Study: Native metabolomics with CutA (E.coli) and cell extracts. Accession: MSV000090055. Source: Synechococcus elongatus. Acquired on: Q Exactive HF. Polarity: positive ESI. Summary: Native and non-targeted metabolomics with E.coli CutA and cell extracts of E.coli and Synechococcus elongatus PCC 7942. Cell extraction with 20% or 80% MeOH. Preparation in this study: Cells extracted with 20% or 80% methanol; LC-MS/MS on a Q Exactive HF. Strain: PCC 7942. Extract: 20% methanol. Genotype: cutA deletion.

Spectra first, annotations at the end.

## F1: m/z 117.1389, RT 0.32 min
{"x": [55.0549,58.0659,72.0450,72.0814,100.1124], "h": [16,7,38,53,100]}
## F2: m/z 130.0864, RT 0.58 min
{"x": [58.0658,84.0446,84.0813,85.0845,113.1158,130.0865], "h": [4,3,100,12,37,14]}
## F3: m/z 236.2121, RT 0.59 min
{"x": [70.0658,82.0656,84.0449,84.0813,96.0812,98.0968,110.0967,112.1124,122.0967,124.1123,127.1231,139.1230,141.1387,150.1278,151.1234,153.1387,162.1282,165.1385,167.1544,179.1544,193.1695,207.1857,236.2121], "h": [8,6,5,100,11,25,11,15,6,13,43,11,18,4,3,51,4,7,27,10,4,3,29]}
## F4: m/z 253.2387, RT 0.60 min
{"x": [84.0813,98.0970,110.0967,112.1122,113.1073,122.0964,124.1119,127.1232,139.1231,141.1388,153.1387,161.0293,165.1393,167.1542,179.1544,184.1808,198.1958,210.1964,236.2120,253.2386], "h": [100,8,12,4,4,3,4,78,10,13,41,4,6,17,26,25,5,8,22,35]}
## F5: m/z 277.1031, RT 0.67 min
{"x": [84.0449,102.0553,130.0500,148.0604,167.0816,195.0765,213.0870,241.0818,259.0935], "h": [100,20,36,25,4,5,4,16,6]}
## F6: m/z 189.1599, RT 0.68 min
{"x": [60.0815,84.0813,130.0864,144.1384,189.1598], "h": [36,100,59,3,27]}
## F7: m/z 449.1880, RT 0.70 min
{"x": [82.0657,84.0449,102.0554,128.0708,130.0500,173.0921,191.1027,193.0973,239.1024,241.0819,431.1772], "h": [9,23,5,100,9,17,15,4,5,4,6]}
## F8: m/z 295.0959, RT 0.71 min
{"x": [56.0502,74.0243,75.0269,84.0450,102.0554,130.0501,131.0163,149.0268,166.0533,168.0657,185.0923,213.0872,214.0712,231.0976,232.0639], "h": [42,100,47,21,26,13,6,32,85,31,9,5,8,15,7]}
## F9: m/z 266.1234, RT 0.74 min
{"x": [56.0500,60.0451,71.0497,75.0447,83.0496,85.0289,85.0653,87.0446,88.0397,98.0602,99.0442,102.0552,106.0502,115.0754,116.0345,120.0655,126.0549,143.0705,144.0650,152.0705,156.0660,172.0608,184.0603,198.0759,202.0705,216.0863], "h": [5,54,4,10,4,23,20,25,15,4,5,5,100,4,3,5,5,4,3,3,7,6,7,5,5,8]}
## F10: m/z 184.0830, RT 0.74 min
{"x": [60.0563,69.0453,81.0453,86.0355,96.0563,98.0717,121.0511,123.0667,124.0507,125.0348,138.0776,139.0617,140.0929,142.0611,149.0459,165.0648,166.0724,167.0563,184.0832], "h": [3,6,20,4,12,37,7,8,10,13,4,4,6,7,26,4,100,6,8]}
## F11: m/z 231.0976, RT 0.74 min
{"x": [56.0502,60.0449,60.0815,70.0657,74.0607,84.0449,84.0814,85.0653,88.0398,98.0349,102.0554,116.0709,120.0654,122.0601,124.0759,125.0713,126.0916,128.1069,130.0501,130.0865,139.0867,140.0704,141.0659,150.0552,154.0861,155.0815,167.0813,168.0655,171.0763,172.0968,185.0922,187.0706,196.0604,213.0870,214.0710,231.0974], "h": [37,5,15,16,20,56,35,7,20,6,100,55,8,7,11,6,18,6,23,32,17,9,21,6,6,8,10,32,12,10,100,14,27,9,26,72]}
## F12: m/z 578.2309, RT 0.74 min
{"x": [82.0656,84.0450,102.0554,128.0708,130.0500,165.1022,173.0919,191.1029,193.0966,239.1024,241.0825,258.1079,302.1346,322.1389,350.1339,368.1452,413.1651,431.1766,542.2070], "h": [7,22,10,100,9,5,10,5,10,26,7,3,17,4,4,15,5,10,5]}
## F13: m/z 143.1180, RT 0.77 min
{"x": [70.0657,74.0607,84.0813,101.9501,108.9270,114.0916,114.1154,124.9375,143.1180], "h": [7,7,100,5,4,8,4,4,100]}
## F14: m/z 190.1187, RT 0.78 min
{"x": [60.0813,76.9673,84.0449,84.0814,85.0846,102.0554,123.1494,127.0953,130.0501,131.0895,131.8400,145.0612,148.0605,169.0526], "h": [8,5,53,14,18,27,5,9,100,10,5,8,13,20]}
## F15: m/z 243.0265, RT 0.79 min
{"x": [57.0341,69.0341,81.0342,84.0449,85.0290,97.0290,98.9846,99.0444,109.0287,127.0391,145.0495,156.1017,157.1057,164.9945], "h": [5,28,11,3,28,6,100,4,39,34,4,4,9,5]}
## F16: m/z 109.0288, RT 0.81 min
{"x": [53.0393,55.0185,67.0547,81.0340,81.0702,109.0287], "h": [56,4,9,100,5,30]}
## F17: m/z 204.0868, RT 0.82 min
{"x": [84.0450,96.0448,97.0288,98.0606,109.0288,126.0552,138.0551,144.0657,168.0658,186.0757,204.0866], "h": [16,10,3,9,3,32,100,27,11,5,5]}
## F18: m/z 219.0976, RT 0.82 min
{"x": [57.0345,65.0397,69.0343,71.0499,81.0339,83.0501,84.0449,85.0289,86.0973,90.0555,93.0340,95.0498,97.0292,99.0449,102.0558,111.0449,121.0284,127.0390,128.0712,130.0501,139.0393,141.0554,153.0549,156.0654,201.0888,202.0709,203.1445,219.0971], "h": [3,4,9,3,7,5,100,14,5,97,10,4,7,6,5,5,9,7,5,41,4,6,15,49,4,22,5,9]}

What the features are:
F1 (117.1389): The ion is C6H17N2+. Class: Organonitrogen compounds. Estimated probability 1.00.
Assigned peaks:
m/z 55.0549 C4H7+ (C2H10N2 lost)
m/z 58.0659 C3H8N+ (C3H9N lost)
m/z 72.0814 C4H10N+ (C2H7N lost)
m/z 100.1124 C6H14N+ (NH3 lost)
F2 (130.0864): The ion is C6H12NO2+. Class: Carboxylic acids and derivatives. Possibly formed in the source. Estimated probability 1.00.
Assigned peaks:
m/z 58.0658 C3H8N+ (C3H4O2 lost)
m/z 84.0813 C5H10N+ (CH2O2 lost)
m/z 130.0865 C6H12NO2+ (precursor)
F3 (236.2121): The ion is C14H26N3+. Possibly an in-source product of F4.
Assigned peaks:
m/z 70.0658 C4H8N+ (C10H18N2 lost)
m/z 82.0656 C5H8N+ (C9H18N2 lost)
m/z 84.0813 C5H10N+ (C9H16N2 lost)
m/z 96.0812 C6H10N+ (C8H16N2 lost)
m/z 98.0968 C6H12N+ (C8H14N2 lost)
m/z 110.0967 C7H12N+ (C7H14N2 lost)
m/z 112.1124 C7H14N+ (C7H12N2 lost)
m/z 122.0967 C8H12N+ (C6H14N2 lost)
m/z 124.1123 C8H14N+ (C6H12N2 lost)
m/z 127.1231 C7H15N2+ (C7H11N lost)
m/z 139.1230 C8H15N2+ (C6H11N lost)
m/z 141.1387 C8H17N2+ (C6H9N lost)
m/z 153.1387 C9H17N2+ (C5H9N lost)
m/z 165.1385 C10H17N2+ (C4H9N lost)
m/z 167.1544 C10H19N2+ (C4H7N lost)
m/z 179.1544 C11H19N2+ (C3H7N lost)
m/z 193.1695 C12H21N2+ (C2H5N lost)
m/z 236.2121 C14H26N3+ (precursor)
F4 (253.2387): The ion is C14H29N4+.
Assigned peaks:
m/z 84.0813 C5H10N+ (C9H19N3 lost)
m/z 98.0970 C6H12N+ (C8H17N3 lost)
m/z 110.0967 C7H12N+ (C7H17N3 lost)
m/z 113.1073 C6H13N2+ (C8H16N2 lost)
m/z 127.1232 C7H15N2+ (C7H14N2 lost)
m/z 139.1231 C8H15N2+ (C6H14N2 lost)
m/z 141.1388 C8H17N2+ (C6H12N2 lost)
m/z 153.1387 C9H17N2+ (C5H12N2 lost)
m/z 165.1393 C10H17N2+ (C4H12N2 lost)
m/z 167.1542 C10H19N2+ (C4H10N2 lost)
m/z 179.1544 C11H19N2+ (C3H10N2 lost)
m/z 184.1808 C10H22N3+ (C4H7N lost)
m/z 198.1958 C11H24N3+ (C3H5N lost)
m/z 210.1964 C12H24N3+ (C2H5N lost)
m/z 236.2120 C14H26N3+ (NH3 lost)
m/z 253.2386 C14H29N4+ (precursor)
F5 (277.1031): [M+H]+ of C10H16N2O7: .gamma.-Glutamyl-L-glutamic Acid, NC(CCC(=O)NC(CCC(=O)O)C(=O)O)C(=O)O, or an isomer much like it. Class: Carboxylic acids and derivatives.
Assigned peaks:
m/z 84.0449 C4H6NO+ (C6H11NO6 lost)
m/z 102.0553 C4H8NO2+ (C6H9NO5 lost)
m/z 130.0500 C5H8NO3+ (C5H9NO4 lost)
m/z 148.0604 C5H10NO4+ (C5H7NO3 lost)
m/z 195.0765 C9H11N2O3+ (CH6O4 lost)
m/z 213.0870 C9H13N2O4+ (CH2O2 + H2O lost)
m/z 241.0818 C10H13N2O5+ (2 H2O lost)
m/z 259.0935 C10H15N2O6+ (H2O lost)
Candidates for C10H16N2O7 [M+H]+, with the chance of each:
.gamma.-Glutamyl-L-glutamic Acid, NC(CCC(=O)NC(CCC(=O)O)C(=O)O)C(=O)O, p=40%
Glu-glu, NC(CCC(=O)O)C(=O)NC(CCC(=O)O)C(=O)O, p=5%
something else, p=55%
F6 (189.1599): The ion is C9H21N2O2+. Class: Carboxylic acids and derivatives.
Assigned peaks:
m/z 60.0815 C3H10N+ (C6H11NO2 lost)
m/z 84.0813 C5H10N+ (C4H11NO2 lost)
m/z 130.0864 C6H12NO2+ (C3H9N lost)
m/z 189.1598 C9H21N2O2+ (precursor)
F7 (449.1880): Likely formula C17H28N4O10 ([M+H]+, ion C17H29N4O10+).
Assigned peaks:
m/z 82.0657 C5H8N+
m/z 84.0449 C4H6NO+
m/z 102.0554 C4H8NO2+
m/z 128.0708 C6H10NO2+
m/z 130.0500 C5H8NO3+
m/z 173.0921 C7H13N2O3+
m/z 191.1027 C7H15N2O4+
m/z 239.1024 C11H15N2O4+
m/z 241.0819 C10H13N2O5+
m/z 431.1772 C17H27N4O9+ (H2O lost)
Candidates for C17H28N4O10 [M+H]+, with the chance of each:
NC(CCCC(NC(=O)CCC(NC(=O)C(N)CCC(=O)O)C(=O)O)C(=O)O)C(=O)O (in silico), p=11%
NC(CCCC(NC(=O)CCC(NC(=O)CCC(N)C(=O)O)C(=O)O)C(=O)O)C(=O)O (in silico), p=7%
something else, p=82%
F8 (295.0959): Likely formula C10H18N2O6S ([M+H]+, ion C10H19N2O6S+). Class: Carboxylic acids and derivatives. Estimated probability 1.00.
Assigned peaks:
m/z 56.0502 C3H6N+
m/z 74.0243 C2H4NO2+
m/z 84.0450 C4H6NO+
m/z 102.0554 C4H8NO2+ (C6H11NO4S lost)
m/z 130.0501 C5H8NO3+ (C5H11NO3S lost)
m/z 131.0163 C5H7O2S+ (C5H12N2O4 lost)
m/z 149.0268 C5H9O3S+ (C5H10N2O3 lost)
m/z 166.0533 C5H12NO3S+ (C5H7NO3 lost)
m/z 168.0657 C8H10NO3+ (C2H9NO3S lost)
m/z 185.0923 C8H13N2O3+ (C2H6O3S lost)
m/z 213.0872 C9H13N2O4+ (CH6O2S lost)
m/z 214.0712 C9H12NO5+ (CH7NOS lost)
m/z 231.0976 C9H15N2O5+ (CH4OS lost)
m/z 232.0639 C9H14NO4S+ (CH5NO2 lost)
Candidates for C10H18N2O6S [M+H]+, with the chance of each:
gamma-Glutamyl-methionine sulfoxide, C[S+]([O-])CCC(NC(=O)CCC(N)C(=O)O)C(=O)O, p=54%
C[S+]([O-])CCC(NC(=O)C(N)CCC(=O)O)C(=O)O, p=4%
something else, p=42%
F9 (266.1234): The ion is C10H20NO7+. Possibly formed in the source. Estimated probability 0.98.
Assigned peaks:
m/z 56.0500 C3H6N+
m/z 60.0451 C2H6NO+
m/z 71.0497 C4H7O+ (C6H13NO6 lost)
m/z 75.0447 C3H7O2+ (C7H13NO5 lost)
m/z 85.0289 C4H5O2+ (C6H15NO5 lost)
m/z 85.0653 C5H9O+ (C5H11NO6 lost)
m/z 87.0446 C4H7O2+ (C6H13NO5 lost)
m/z 88.0397 C3H6NO2+ (C7H14O5 lost)
m/z 99.0442 C5H7O2+ (C5H13NO5 lost)
m/z 102.0552 C4H8NO2+ (C6H12O5 lost)
m/z 106.0502 C3H8NO3+ (C7H12O4 lost)
m/z 120.0655 C4H10NO3+ (C6H10O4 lost)
m/z 126.0549 C6H8NO2+ (C4H12O5 lost)
m/z 156.0660 C7H10NO3+ (C3H10O4 lost)
m/z 172.0608 C7H10NO4+ (C3H10O3 lost)
m/z 184.0603 C8H10NO4+ (C2H10O3 lost)
m/z 198.0759 C9H12NO4+ (CH8O3 lost)
m/z 202.0705 C8H12NO5+ (C2H8O2 lost)
m/z 216.0863 C9H14NO5+ (CH6O2 lost)
F10 (184.0830): Likely formula C6H9N5O2 ([M+H]+, ion C6H10N5O2+).
Assigned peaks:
m/z 69.0453 C3H5N2+ (C3H5N3O2 lost)
m/z 81.0453 C4H5N2+ (C2H5N3O2 lost)
m/z 96.0563 C4H6N3+ (C2H4N2O2 lost)
m/z 98.0717 C4H8N3+ (C2H2N2O2 lost)
m/z 121.0511 C5H5N4+ (CH5NO2 lost)
m/z 123.0667 C5H7N4+ (CH3NO2 lost)
m/z 124.0507 C5H6N3O+ (CH4N2O lost)
m/z 125.0348 C5H5N2O2+ (CH5N3 lost)
m/z 138.0776 C5H8N5+ (CH2O2 lost)
m/z 140.0929 C5H10N5+ (CO2 lost)
m/z 142.0611 C5H8N3O2+ (CH2N2 lost)
m/z 149.0459 C6H5N4O+ (H2O + NH3 lost)
m/z 166.0724 C6H8N5O+ (H2O lost)
m/z 167.0563 C6H7N4O2+ (NH3 lost)
m/z 184.0832 C6H10N5O2+ (precursor)
Candidates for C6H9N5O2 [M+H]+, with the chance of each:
2-amino-6-hydroxy-5,6,7,8-tetrahydro-3H-pteridin-4-one, Nc1nc2c(c(=O)[nH]1)NC(O)CN2, p=14%
Nc1nc2c(c(=O)[nH]1)NCC(O)N2 (in silico), p=7%
something else, p=79%
F11 (231.0976): The ion is C9H15N2O5+. Class: Carboxylic acids and derivatives. Estimated probability 0.99.
Assigned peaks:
m/z 56.0502 C3H6N+ (C6H9NO5 lost)
m/z 60.0449 C2H6NO+ (C7H9NO4 lost)
m/z 60.0815 C3H10N+ (C6H5NO5 lost)
m/z 70.0657 C4H8N+ (C5H7NO5 lost)
m/z 74.0607 C3H8NO+ (C6H7NO4 lost)
m/z 84.0449 C4H6NO+ (C5H9NO4 lost)
m/z 84.0814 C5H10N+ (C4H5NO5 lost)
m/z 85.0653 C5H9O+ (C4H6N2O4 lost)
m/z 88.0398 C3H6NO2+ (C6H9NO3 lost)
m/z 102.0554 C4H8NO2+ (C5H7NO3 lost)
m/z 116.0709 C5H10NO2+ (C4H5NO3 lost)
m/z 120.0654 C4H10NO3+ (C5H5NO2 lost)
m/z 122.0601 C7H8NO+ (C2H7NO4 lost)
m/z 124.0759 C7H10NO+ (C2H5NO4 lost)
m/z 125.0713 C6H9N2O+ (C3H6O4 lost)
m/z 126.0916 C7H12NO+ (C2H3NO4 lost)
m/z 128.1069 C7H14NO+ (C2HNO4 lost)
m/z 130.0501 C5H8NO3+ (C4H7NO2 lost)
m/z 130.0865 C6H12NO2+ (C3H3NO3 lost)
m/z 139.0867 C7H11N2O+ (C2H4O4 lost)
m/z 140.0704 C7H10NO2+ (C2H5NO3 lost)
m/z 141.0659 C6H9N2O2+ (C3H6O3 lost)
m/z 150.0552 C8H8NO2+ (CH7NO3 lost)
m/z 154.0861 C8H12NO2+ (CH3NO3 lost)
m/z 155.0815 C7H11N2O2+ (C2H4O3 lost)
m/z 167.0813 C8H11N2O2+ (CH2O2 + H2O lost)
m/z 168.0655 C8H10NO3+ (CH5NO2 lost)
m/z 171.0763 C7H11N2O3+ (C2H4O2 lost)
m/z 172.0968 C8H14NO3+ (CHNO2 lost)
m/z 185.0922 C8H13N2O3+ (CH2O2 lost)
m/z 196.0604 C9H10NO4+ (H2O + NH3 lost)
m/z 213.0870 C9H13N2O4+ (H2O lost)
m/z 214.0710 C9H12NO5+ (NH3 lost)
m/z 231.0974 C9H15N2O5+ (precursor)
F12 (578.2309): Likely formula C22H35N5O13 ([M+H]+, ion C22H36N5O13+). Class: Carboxylic acids and derivatives.
Assigned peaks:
m/z 82.0656 C5H8N+
m/z 84.0450 C4H6NO+
m/z 102.0554 C4H8NO2+
m/z 128.0708 C6H10NO2+
m/z 130.0500 C5H8NO3+
m/z 165.1022 C9H13N2O+
m/z 173.0919 C7H13N2O3+
m/z 191.1029 C7H15N2O4+
m/z 193.0966 C10H13N2O2+
m/z 239.1024 C11H15N2O4+
m/z 241.0825 C10H13N2O5+
m/z 302.1346 C12H20N3O6+
m/z 368.1452 C16H22N3O7+
m/z 413.1651 C16H29O12+ (C6H7N5O lost)
m/z 431.1766 C16H31O13+ (C6H5N5 lost)
Candidates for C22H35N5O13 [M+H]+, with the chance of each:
NC(CCC(=O)NC(CCCC(NC(=O)CCC(NC(=O)CCC(N)C(=O)O)C(=O)O)C(=O)O)C(=O)O)C(=O)O (in silico), p=11%
NC(CCCC(NC(=O)CCC(NC(=O)CCC(NC(=O)CCC(N)C(=O)O)C(=O)O)C(=O)O)C(=O)O)C(=O)O (in silico), p=5%
something else, p=84%
F13 (143.1180): The ion is C7H15N2O+. Estimated probability 0.98.
Assigned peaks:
m/z 70.0657 C4H8N+ (C3H7NO lost)
m/z 74.0607 C3H8NO+ (C4H7N lost)
m/z 84.0813 C5H10N+ (C2H5NO lost)
m/z 114.0916 C6H12NO+ (CH3N lost)
m/z 143.1180 C7H15N2O+ (precursor)
F14 (190.1187): Likely formula C7H15N3O3 ([M+H]+, ion C7H16N3O3+). Class: Carboxylic acids and derivatives. Estimated probability 0.94.
Assigned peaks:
m/z 60.0813 C3H10N+ (C4H6N2O3 lost)
m/z 84.0449 C4H6NO+ (C3H10N2O2 lost)
m/z 84.0814 C5H10N+ (C2H6N2O3 lost)
m/z 102.0554 C4H8NO2+ (C3H8N2O lost)
m/z 130.0501 C5H8NO3+ (C2H8N2 lost)
m/z 145.0612 C5H9N2O3+ (C2H7N lost)
F15 (243.0265): The ion is C6H12O8P+. Class: Organooxygen compounds. Estimated probability 1.00.
Assigned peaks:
m/z 57.0341 C3H5O+ (C3H7O7P lost)
m/z 69.0341 C4H5O+ (C2H7O7P lost)
m/z 81.0342 C5H5O+ (CH7O7P lost)
m/z 85.0290 C4H5O2+ (C2H7O6P lost)
m/z 97.0290 C5H5O2+ (CH7O6P lost)
m/z 98.9846 H4O4P+ (C6H8O4 lost)
m/z 109.0287 C6H5O2+ (H7O6P lost)
m/z 127.0391 C6H7O3+ (H5O5P lost)
m/z 164.9945 C4H6O5P+ (C2H6O3 lost)
F16 (109.0288): The ion is C6H5O2+. Possibly formed in the source. Estimated probability 1.00.
Assigned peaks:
m/z 53.0393 C4H5+ (C2O2 lost)
m/z 55.0185 C3H3O+ (C3H2O lost)
m/z 81.0340 C5H5O+ (CO lost)
m/z 109.0287 C6H5O2+ (precursor)
F17 (204.0868): The ion is C8H14NO5+. Possibly formed in the source. Estimated probability 1.00.
Assigned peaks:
m/z 84.0450 C4H6NO+ (C4H8O4 lost)
m/z 96.0448 C5H6NO+ (C3H8O4 lost)
m/z 98.0606 C5H8NO+ (C3H6O4 lost)
m/z 126.0552 C6H8NO2+ (C2H6O3 lost)
m/z 138.0551 C7H8NO2+ (CH6O3 lost)
m/z 144.0657 C6H10NO3+ (C2H4O2 lost)
m/z 168.0658 C8H10NO3+ (2 H2O lost)
m/z 186.0757 C8H12NO4+ (H2O lost)
m/z 204.0866 C8H14NO5+ (precursor)
F18 (219.0976): Likely formula C8H14N2O5 ([M+H]+, ion C8H15N2O5+). Class: Carboxylic acids and derivatives.
Assigned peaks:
m/z 69.0343 C4H5O+ (C4H10N2O4 lost)
m/z 81.0339 C5H5O+ (C3H10N2O4 lost)
m/z 83.0501 C5H7O+ (C3H8N2O4 lost)
m/z 84.0449 C4H6NO+ (C4H9NO4 lost)
m/z 85.0289 C4H5O2+ (C4H10N2O3 lost)
m/z 86.0973 C5H12N+ (C3H3NO5 lost)
m/z 90.0555 C3H8NO2+ (C5H7NO3 lost)
m/z 93.0340 C6H5O+ (C2H10N2O4 lost)
m/z 97.0292 C5H5O2+ (C3H10N2O3 lost)
m/z 99.0449 C5H7O2+ (C3H8N2O3 lost)
m/z 102.0558 C4H8NO2+ (C4H7NO3 lost)
m/z 111.0449 C6H7O2+ (C2H8N2O3 lost)
m/z 121.0284 C7H5O2+ (CH10N2O3 lost)
m/z 127.0390 C6H7O3+ (C2H8N2O2 lost)
m/z 128.0712 C6H10NO2+ (C2H5NO3 lost)
m/z 130.0501 C5H8NO3+ (C3H7NO2 lost)
m/z 141.0554 C7H9O3+ (CH6N2O2 lost)
m/z 156.0654 C7H10NO3+ (CH5NO2 lost)
m/z 202.0709 C8H12NO5+ (NH3 lost)
m/z 219.0971 C8H15N2O5+ (precursor)
Candidates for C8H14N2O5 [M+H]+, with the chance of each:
CC(NC(=O)CCC(N)C(=O)O)C(=O)O, p=43%
something else, p=57%
